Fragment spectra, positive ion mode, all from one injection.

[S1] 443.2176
x:223.1159 h:4, x:222.1125 h:49 label:C12H16NO3+, x:205.1053 h:8, x:204.1019 h:100 label:C12H14NO2+, x:122.0964 h:4
x:105.0699 h:19 label:C8H9+
Composition C24H31N2O6+; not identified further. Elutes at 3.1 min.

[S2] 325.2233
x:325.2234 h:100 label:C16H29N4O3+ (precursor), x:308.1969 h:5 label:C16H26N3O3+, x:294.1812 h:3 label:C15H24N3O3+, x:280.2018 h:1 label:C15H26N3O2+, x:277.1546 h:1
x:276.1706 h:1 label:C15H22N3O2+, x:270.1894 h:1, x:269.1860 h:14 label:C14H25N2O3+, x:263.1027 h:1, x:255.1900 h:1
x:254.1863 h:11 label:C13H24N3O2+, x:253.2021 h:1, x:251.1755 h:2 label:C14H23N2O2+, x:249.1598 h:2 label:C14H21N2O2+, x:238.1635 h:1
x:237.1598 h:10 label:C13H21N2O2+, x:235.1915 h:1 label:C13H23N4+, x:223.1805 h:2 label:C13H23N2O+, x:223.1441 h:3 label:C12H19N2O2+, x:219.1494 h:1 label:C13H19N2O+
x:206.1176 h:3 label:C12H16NO2+, x:205.1336 h:6 label:C12H17N2O+, x:198.1488 h:1 label:C11H20NO2+, x:187.1230 h:1, x:180.1382 h:4 label:C11H18NO+
x:163.1118 h:1 label:C11H15O+, x:162.1278 h:3 label:C11H16N+, x:145.1012 h:1
Ion C16H29N4O3+, likely [M+H]+ of C16H28N4O3; structure open. Elutes at 3.1 min.

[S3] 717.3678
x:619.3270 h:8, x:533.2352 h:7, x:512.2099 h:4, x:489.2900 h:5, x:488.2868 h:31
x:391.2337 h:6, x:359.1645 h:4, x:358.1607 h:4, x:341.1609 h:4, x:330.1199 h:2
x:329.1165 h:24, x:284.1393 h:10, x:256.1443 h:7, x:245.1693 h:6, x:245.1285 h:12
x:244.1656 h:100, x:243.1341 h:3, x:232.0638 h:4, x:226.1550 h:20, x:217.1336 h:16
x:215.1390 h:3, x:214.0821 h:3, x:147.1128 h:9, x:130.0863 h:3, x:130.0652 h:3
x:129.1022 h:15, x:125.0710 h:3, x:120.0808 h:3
Unassigned. Elutes at 3.2 min.

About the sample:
Organism: Streptomyces sp.
MS platform: Q Exactive
Study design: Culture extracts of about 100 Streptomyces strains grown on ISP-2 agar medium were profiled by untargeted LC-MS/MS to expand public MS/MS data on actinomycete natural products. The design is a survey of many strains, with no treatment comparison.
This injection: time: 14 days; method: C18 reversed phase, positive mode DDA, Q Exactive; material: culture extract; medium: ISP-2 agar; extract: methanol
Study: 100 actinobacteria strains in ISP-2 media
